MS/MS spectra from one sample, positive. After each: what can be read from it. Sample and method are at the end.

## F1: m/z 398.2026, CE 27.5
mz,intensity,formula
57.0344,23,C3H5O+
59.0499,5,C3H7O+
60.0815,6,
61.0292,7,C2H5O2+
67.0549,5,C5H7+
69.0343,78,C4H5O+
69.0707,51,C5H9+
70.0657,5,
73.0291,9,C3H5O2+
81.0340,7,C5H5O+
81.0705,4,C6H9+
85.0291,91,C4H5O2+
86.0972,13,
87.0447,52,C4H7O2+
91.0546,4,C7H7+
93.0704,4,C7H9+
95.0859,6,C7H11+
97.0290,68,C5H5O2+
98.9758,9,
99.0445,7,C5H7O2+
104.1075,27,
109.0287,6,C6H5O2+
115.0393,86,C5H7O3+
125.0000,4,
127.0392,15,C6H7O3+
131.0492,6,C9H7O+
133.0497,100,C5H9O4+
145.0497,33,C6H9O4+
150.0761,11,C5H12NO4+
163.0602,17,C6H11O5+
165.0912,4,C10H13O2+
184.0736,21,C9H12O4+•
201.1124,5,C10H17O4+
259.0817,6,
290.1755,8,
336.1787,8,
ID: The ion is C16H32NO10+.

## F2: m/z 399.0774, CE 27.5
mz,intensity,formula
85.0290,7,C4H5O2+
97.0288,11,C5H5O2+
98.9758,6,
101.0088,9,
119.0192,10,
131.0193,6,
137.0232,25,C7H5O3+
145.0349,13,
155.0189,9,C3H7O7+
157.0348,5,C3H9O7+
173.0300,6,C3H9O8+
177.0027,5,C5H5O7+
185.0299,5,C4H9O8+
195.0139,36,C5H7O8+
203.0397,5,C4H11O9+
213.0244,19,C5H9O9+
219.0147,9,C7H7O8+
221.0510,5,
231.0141,4,
231.0348,26,C5H11O10+
237.0249,12,C7H9O9+
251.0404,4,C8H11O9+
255.0352,17,C7H11O10+
269.0505,7,C8H13O10+
273.0243,5,C10H9O9+
279.0351,10,C9H11O10+
281.0510,5,C9H13O10+
291.0350,19,C10H11O10+
297.0458,4,C9H13O11+
309.0457,4,C10H13O11+ loss of C3H6O3
321.0461,8,C11H13O11+ loss of C2H6O3
339.0562,83,C11H15O12+ loss of C2H4O2
339.0924,9,
357.0666,100,C11H17O13+ loss of C2H2O
380.0833,5,
399.0778,5,C13H19O14+ (precursor)
ID: Precursor ion composition C13H19O14+; no structure assigned.

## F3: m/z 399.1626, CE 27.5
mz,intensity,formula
81.0705,2,
219.1745,5,C15H23O+
237.1098,100,C11H18NaO4+
399.1622,64,C17H28NaO9+ (precursor)
ID: Likely formula C17H28O9 ([M+Na]+, ion C17H28NaO9+).

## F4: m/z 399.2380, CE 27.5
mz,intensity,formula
55.0550,2,
67.0551,4,C5H7+
69.0344,2,
69.0707,4,
79.0549,3,
81.0705,6,C6H9+
85.0292,7,C4H5O2+
91.0546,2,
93.0705,7,C7H9+
95.0860,4,
97.0288,2,
97.0653,4,C6H9O+
105.0705,4,
107.0860,8,C8H11+
109.0651,3,
109.1016,7,C8H13+
119.0858,3,
121.0649,2,
121.1015,5,C9H13+
123.0807,3,
123.1171,7,C9H15+
135.0806,5,C9H11O+
135.1169,10,C10H15+
145.1013,3,
147.1170,2,
149.0961,2,
153.0184,6,C7H5O4+
159.1171,3,
163.1119,15,C11H15O+
219.1744,100,C15H23O+
237.1851,8,C15H25O2+
355.0814,10,
ID: Likely formula C21H34O7 ([M+H]+, ion C21H35O7+). Likely class: Prenol lipids.

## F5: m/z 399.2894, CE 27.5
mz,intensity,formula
55.0551,10,C4H7+
67.0551,24,C5H7+
69.0343,9,
69.0708,15,C5H9+
79.0549,14,C6H7+
81.0706,34,C6H9+
85.0290,9,
91.0548,21,C7H7+
93.0704,30,C7H9+
95.0862,23,C7H11+
105.0704,40,C8H9+
107.0860,65,C8H11+
109.0655,12,C7H9O+
109.1016,45,C8H13+
119.0859,58,C9H11+
121.1015,56,C9H13+
123.0808,16,
131.0857,17,C10H11+
133.1014,100,C10H13+
135.1171,23,C10H15+
137.0963,19,
145.1014,18,C11H13+
147.1169,28,C11H15+
149.0962,29,C10H13O+
149.1326,30,C11H17+
150.0915,13,
159.1169,16,C12H15+
161.1325,13,C12H17+
173.1326,22,C13H17+
175.1484,43,C13H19+
189.1281,11,
191.1432,38,
201.1634,10,
261.1844,12,
382.1653,36,
399.2891,32,C26H39O3+ (precursor)
ID: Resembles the [M+H-H2O]+ spectrum of enoxolone (CC1(C(=O)O)CCC2(C)CCC3(C)C(=CC(=O)C4C5(C)CCC(O)C(C)(C)C5CCC43C)C2C1, m/z 453.3363); the precursor differs by -C4H6. That gives C26H39O3+. The scaffold is a hypothesis. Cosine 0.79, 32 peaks.

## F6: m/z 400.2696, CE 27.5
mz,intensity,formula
55.0551,17,C4H7+
56.9655,12,
67.0552,27,C5H7+
69.0341,11,C4H5O+
69.0707,27,C5H9+
79.0548,24,C6H7+
81.0342,6,C5H5O+
81.0705,26,C6H9+
83.0861,13,C6H11+
86.0972,18,
91.0548,20,C7H7+
93.0705,20,C7H9+
95.0498,8,C6H7O+
95.0859,11,C7H11+
97.0287,7,C5H5O2+
97.0651,6,C6H9O+
97.1018,8,C7H13+
105.0703,14,C8H9+
107.0494,9,C7H7O+
107.0858,15,C8H11+
109.1014,17,C8H13+
117.0702,11,C9H9+
119.0862,14,C9H11+
121.1014,10,C9H13+
125.0965,9,C8H13O+
131.0854,10,C10H11+
133.1016,15,C10H13+
145.1010,7,C11H13+
223.1328,13,C13H19O3+
241.0746,8,
253.1443,8,C14H21O4+
259.0858,6,
260.0875,7,
273.1849,12,C18H25O2+
291.1954,100,C18H27O3+
365.2321,55,
ID: Likely formula C21H34O6 ([M+NH4]+, ion C21H38NO6+).

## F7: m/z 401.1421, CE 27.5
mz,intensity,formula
213.0967,3,
227.0761,2,
239.0891,100,C10H16NaO5+
257.0876,9,C8H17O9+
401.1416,90,C16H26NaO10+ (precursor)
ID: Likely formula C16H26O10 ([M+Na]+, ion C16H26NaO10+).

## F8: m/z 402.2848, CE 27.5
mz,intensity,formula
55.0551,39,C4H7+
57.0344,21,C3H5O+
67.0550,71,C5H7+
69.0707,58,C5H9+
79.0549,61,C6H7+
81.0706,100,C6H9+
83.0496,12,C5H7O+
83.0863,23,C6H11+
91.0549,44,C7H7+
93.0705,60,C7H9+
95.0496,12,C6H7O+
95.0861,45,C7H11+
97.0655,20,C6H9O+
97.1017,21,C7H13+
105.0704,42,C8H9+
107.0860,56,C8H11+
109.1016,22,C8H13+
117.0703,21,C9H9+
119.0858,34,C9H11+
121.1015,25,C9H13+
125.0961,19,C8H13O+
131.0856,28,C10H11+
133.1013,33,C10H13+
135.1170,25,C10H15+
145.1010,25,C11H13+
147.1173,23,C11H15+
149.0961,17,C10H13O+
149.1324,20,C11H17+
159.1169,19,C12H15+
227.1280,19,C12H19O4+
255.1593,36,C14H23O4+
257.1908,16,C18H25O+
269.1748,68,C15H25O4+
275.2003,63,
286.2017,22,C15H28NO4+
349.2368,56,
ID: The ion is C21H40NO6+.

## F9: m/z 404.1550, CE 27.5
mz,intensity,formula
55.0551,8,C4H7+
67.0551,11,C5H7+
69.0342,9,C4H5O+
81.0706,19,C6H9+
83.0498,8,C5H7O+
85.0291,27,C4H5O2+
93.0704,14,C7H9+
95.0133,8,C5H3O2+
95.0860,11,C7H11+
97.0290,14,C5H5O2+
99.0445,11,C5H7O2+
105.0704,16,C8H9+
107.0860,13,C8H11+
109.0651,16,C7H9O+
109.1016,47,C8H13+
111.0809,9,C7H11O+
119.0858,14,C9H11+
121.1014,18,C9H13+
123.0080,14,
123.0808,8,C8H11O+
123.1171,20,C9H15+
125.0600,8,C7H9O2+
133.1015,18,C10H13+
137.0962,100,C9H13O+
141.0185,8,C6H5O4+
147.1170,18,C11H15+
155.1067,26,C9H15O2+
161.0962,17,C11H13O+
165.0912,47,C10H13O2+
165.1275,96,C11H17O+
169.0128,9,C7H5O5+
183.1017,24,C10H15O3+
189.1272,16,C13H17O+
201.1122,92,C10H17O4+
207.1381,51,C13H19O2+
225.1121,26,C12H17O4+
ID: Tentative composition C17H26NO10+.

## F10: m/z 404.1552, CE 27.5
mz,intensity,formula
69.0343,3,
69.0708,3,
85.0291,11,C4H5O2+
91.0548,14,C7H7+
97.0288,5,C5H5O2+
98.9759,4,
119.0495,22,C8H7O+
147.0442,21,C9H7O2+
156.1019,3,
157.0399,3,
164.0468,2,
175.0391,40,C10H7O3+
179.0705,2,
192.0420,12,C10H8O4+•
207.0654,100,C11H11O4+
225.0759,41,C11H13O5+
ID: Likely formula C17H22O10 ([M+NH4]+, ion C17H26NO10+). Likely class: Organooxygen compounds.
Ranked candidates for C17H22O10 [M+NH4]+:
  Sinapic acid O-glucoside, COc1cc(C=CC(=O)O)cc(OC)c1OC1OC(CO)C(O)C(O)C1O (0.44)
  Sinapoylhexoside, COc1cc(C=CC(=O)OC2OC(CO)C(O)C(O)C2O)cc(OC)c1O (0.40)
  something else (0.16)

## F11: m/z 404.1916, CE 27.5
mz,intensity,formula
67.0550,10,C5H7+
69.0343,9,C4H5O+
79.0550,9,C6H7+
81.0706,31,C6H9+
85.0291,32,C4H5O2+
91.0548,12,C7H7+
93.0704,19,C7H9+
95.0860,14,C7H11+
97.0291,17,C5H5O2+
99.0446,30,C5H7O2+
105.0704,28,C8H9+
107.0859,17,C8H11+
109.0654,22,C7H9O+
109.1017,29,C8H13+
111.0809,14,C7H11O+
119.0859,16,C9H11+
121.1014,16,C9H13+
123.0808,11,C8H11O+
123.1171,18,C9H15+
133.1012,41,C10H13+
137.0598,10,C8H9O2+
137.0962,71,C9H13O+
147.1167,20,C11H15+
155.1068,15,C9H15O2+
161.0962,40,C11H13O+
163.1116,9,C11H15O+
165.0911,32,C10H13O2+
165.1275,100,C11H17O+
179.1071,18,C11H15O2+
183.1019,18,C10H15O3+
189.0912,15,C12H13O2+
189.1276,16,C13H17O+
201.1122,56,C10H17O4+
207.1025,10,C12H15O3+
207.1379,51,C13H19O2+
225.1121,73,C12H17O4+
ID: Likely formula C18H26O9 ([M+NH4]+, ion C18H30NO9+).

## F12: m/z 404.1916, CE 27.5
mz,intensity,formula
67.0551,13,C5H7+
69.0343,15,C4H5O+
71.0499,12,C4H7O+
81.0706,39,C6H9+
85.0291,36,C4H5O2+
91.0549,21,C7H7+
93.0705,27,C7H9+
95.0863,13,C7H11+
97.0289,25,C5H5O2+
99.0445,35,C5H7O2+
105.0704,39,C8H9+
107.0861,23,C8H11+
109.0654,12,C7H9O+
109.1016,40,C8H13+
111.0809,24,C7H11O+
119.0859,19,C9H11+
121.1015,13,C9H13+
123.1172,14,C9H15+
133.1014,63,C10H13+
137.0603,11,C8H9O2+
137.0962,74,C9H13O+
147.1169,20,C11H15+
151.0758,12,C9H11O2+
155.1064,23,C9H15O2+
161.0962,68,C11H13O+
163.1124,14,C11H15O+
165.0911,36,C10H13O2+
165.1275,66,C11H17O+
179.1071,30,C11H15O2+
183.1017,20,C10H15O3+
189.0914,24,C12H13O2+
189.1273,12,C13H17O+
201.1121,77,C10H17O4+
207.1015,22,C12H15O3+
207.1384,36,C13H19O2+
225.1122,100,C12H17O4+
ID: Likely formula C18H26O9 ([M+NH4]+, ion C18H30NO9+).

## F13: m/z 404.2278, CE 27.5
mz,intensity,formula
83.0499,2,
85.0291,4,C4H5O2+
93.0703,2,
95.0860,4,
97.0651,2,
109.0651,2,
119.0857,2,
121.1015,6,C9H13+
123.0807,100,C8H11O+
149.0962,4,
151.1121,6,C10H15O+
163.1116,2,
167.1071,3,
181.1223,7,C11H17O2+
207.1380,7,C13H19O2+
225.1485,24,C13H21O3+
345.1084,3,
373.1017,5,
ID: Likely formula C19H30O8 ([M+NH4]+, ion C19H34NO8+).
Ranked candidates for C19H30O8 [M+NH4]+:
  CC1=CC(=O)CC(C)(C)C1C1OC1C(C)OC1OC(CO)C(O)C(O)C1O (in silico) (0.07)
  CC(=O)CCC1=C(C)C(=O)C(OC2OC(CO)C(O)C(O)C2O)CC1(C)C (0.06)
  something else (0.87)

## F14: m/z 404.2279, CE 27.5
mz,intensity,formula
55.0550,5,C4H7+
57.0343,4,
67.0549,5,C5H7+
69.0343,4,
81.0705,12,C6H9+
83.0497,6,C5H7O+
85.0291,22,C4H5O2+
93.0704,8,C7H9+
95.0859,6,C7H11+
97.0289,5,C5H5O2+
97.0653,5,C6H9O+
99.0444,5,C5H7O2+
105.0701,7,C8H9+
107.0861,10,C8H11+
109.0650,13,C7H9O+
109.1016,13,C8H13+
111.0806,6,C7H11O+
119.0857,7,C9H11+
121.1016,15,C9H13+
123.0810,7,C8H11O+
123.1171,20,C9H15+
133.1008,6,C10H13+
137.0963,45,C9H13O+
147.1168,16,C11H15+
149.0963,5,C10H13O+
155.1064,8,C9H15O2+
161.0965,8,C11H13O+
161.1325,6,C12H17+
165.0913,14,C10H13O2+
165.1276,100,C11H17O+
179.1433,7,C12H19O+
183.1019,10,C10H15O3+
189.1273,15,C13H17O+
201.1122,26,C10H17O4+
207.1380,50,C13H19O2+
225.1122,11,C12H17O4+
ID: Likely formula C19H30O8 ([M+NH4]+, ion C19H34NO8+).
Ranked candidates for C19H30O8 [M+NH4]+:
  CC(=O)CCC1=C(C)C(=O)C(OC2OC(CO)C(O)C(O)C2O)CC1(C)C (0.07)
  CC(=O)C=CC12OC1(C)CC(OC1OC(CO)C(O)C(O)C1O)CC2(C)C (0.03)
  something else (0.90)

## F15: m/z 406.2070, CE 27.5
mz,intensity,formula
55.0551,5,C4H7+
67.0550,8,C5H7+
69.0341,8,C4H5O+
69.0706,5,C5H9+
70.0186,4,
70.0228,5,
71.0499,4,
79.0549,11,C6H7+
81.0704,9,C6H9+
85.0290,17,C4H5O2+
91.0544,5,C7H7+
93.0704,20,C7H9+
95.0497,5,C6H7O+
97.0287,6,C5H5O2+
97.0654,8,C6H9O+
99.0445,19,C5H7O2+
105.0703,56,C8H9+
107.0860,69,C8H11+
109.0652,5,C7H9O+
109.1014,4,C8H13+
119.0859,16,C9H11+
121.0649,10,C8H9O+
121.1014,33,C9H13+
127.0387,5,C6H7O3+
135.0802,7,C9H11O+
135.1168,16,C10H15+
145.1012,31,C11H13+
149.0961,5,C10H13O+
163.1118,100,C11H15O+
173.0959,7,C12H13O+
181.1225,36,C11H17O2+
191.1066,68,C12H15O2+
209.1171,53,C12H17O3+
215.1067,5,C14H15O2+
227.1277,90,C12H19O4+
245.1176,4,C15H17O3+
ID: Likely formula C18H28O9 ([M+NH4]+, ion C18H32NO9+).
Ranked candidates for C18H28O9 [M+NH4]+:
  12:4+3O fatty acyl hexoside, O=C(O)CC1CCC(=O)C1CC=CCCOC1OC(CO)C(O)C(O)C1O (0.06)
  CC=CC(CC1C(=O)CCC1CC(=O)O)OC1OC(CO)C(O)C(O)C1O (0.05)
  something else (0.89)

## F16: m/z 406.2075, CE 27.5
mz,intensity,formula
69.0343,4,C4H5O+
69.0706,6,C5H9+
70.0659,3,
71.0499,7,C4H7O+
79.0549,10,C6H7+
83.0499,3,
85.0288,6,C4H5O2+
91.0549,8,C7H7+
93.0705,13,C7H9+
95.0497,3,
97.0653,4,C6H9O+
98.9757,4,
105.0702,11,C8H9+
107.0495,4,
107.0859,20,C8H11+
109.0653,3,
119.0860,6,C9H11+
121.0652,13,C8H9O+
121.1013,10,C9H13+
131.0857,61,C10H11+
133.1015,8,C10H13+
145.1013,16,C11H13+
149.0598,3,
149.0962,25,C10H13O+
153.0550,3,
163.1122,10,C11H15O+
173.1324,4,C13H17+
175.1488,3,
191.1067,20,C12H15O2+
191.1436,6,C13H19O+
209.1174,100,C12H17O3+
269.0926,4,
297.0865,7,
315.0974,3,
339.0981,4,
389.1346,18,
ID: Likely formula C18H28O9 ([M+NH4]+, ion C18H32NO9+). Likely class: Fatty Acyls.
Ranked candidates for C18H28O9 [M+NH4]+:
  CC=CC(CC1C(=O)CCC1CC(=O)O)OC1OC(CO)C(O)C(O)C1O (0.14)
  beta-Glucopyranosyl-11-hydroxyjasmonic acid, CC(C=CCC1C(=O)CCC1CC(=O)O)OC1OC(CO)C(O)C(O)C1O (0.14)
  O=C(O)CC1CCC(=O)C1CCC=CCOC1OC(CO)C(O)C(O)C1O (0.09)
  O=C(O)CC1CCC(=O)C1CC=CCCOC1C(CO)OC(O)C(O)C1O (0.05)
  something else (0.58)

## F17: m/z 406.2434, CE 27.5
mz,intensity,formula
79.0550,3,
81.0704,2,
91.0548,4,C7H7+
93.0705,10,C7H9+
95.0860,6,C7H11+
97.0653,3,
105.0703,10,C8H9+
107.0859,15,C8H11+
109.0652,8,C7H9O+
121.1015,6,C9H13+
131.0859,7,C10H11+
133.1013,100,C10H13+
137.0961,11,C9H13O+
145.1012,2,
147.1170,3,
149.1327,5,C11H17+
151.1123,4,
173.1326,17,C13H17+
191.1429,18,C13H19O+
209.1537,6,C13H21O2+
ID: Likely formula C19H32O8 ([M+NH4]+, ion C19H36NO8+). Likely class: Prenol lipids.

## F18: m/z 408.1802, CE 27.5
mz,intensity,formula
55.0552,35,C4H7+
58.9959,15,C2H3S+
67.0551,6,C5H7+
76.0223,9,C2H6NS+
79.0551,7,C6H7+
81.0706,22,C6H9+
83.0862,38,C6H11+
84.0451,20,C4H6NO+
86.9906,13,C3H3OS+
88.0222,6,C3H6NS+
91.0551,5,C7H7+
93.0705,8,C7H9+
95.0860,6,C7H11+
105.0705,8,C8H9+
107.0859,10,C8H11+
109.0651,8,C7H9O+
116.0168,55,C4H6NOS+
119.0857,6,C9H11+
122.0272,5,C3H8NO2S+
123.0809,7,C8H11O+
127.0215,4,C6H7OS+
131.0862,6,C10H11+
133.1013,5,C10H13+
144.0114,27,C5H6NO2S+
151.1118,5,C10H15O+
159.0840,39,C8H15OS+
162.0221,100,C5H8NO3S+
176.1108,7,C8H18NOS+
262.1109,54,C11H20NO4S+
279.1374,31,C11H23N2O4S+
333.1484,9,C14H25N2O5S+ loss of C2H5NO2
336.1632,5,
354.1730,6,
372.1841,7,
390.1949,30,
408.1767,10,C16H30N3O7S+ (precursor)
ID: Likely formula C16H29N3O7S ([M+H]+, ion C16H30N3O7S+). Likely class: Carboxylic acids and derivatives.
Ranked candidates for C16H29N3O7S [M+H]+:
  CCCC(CCO)SCC(NC(=O)CCC(N)C(=O)O)C(=O)NCC(=O)O (0.30)
  something else (0.70)

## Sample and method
Source given for the study: Boehmeria nivea
MS platform: Q Exactive
Dataset: Reference metabolome of Boehmeria nivea, several tissues, redundant spectra removed
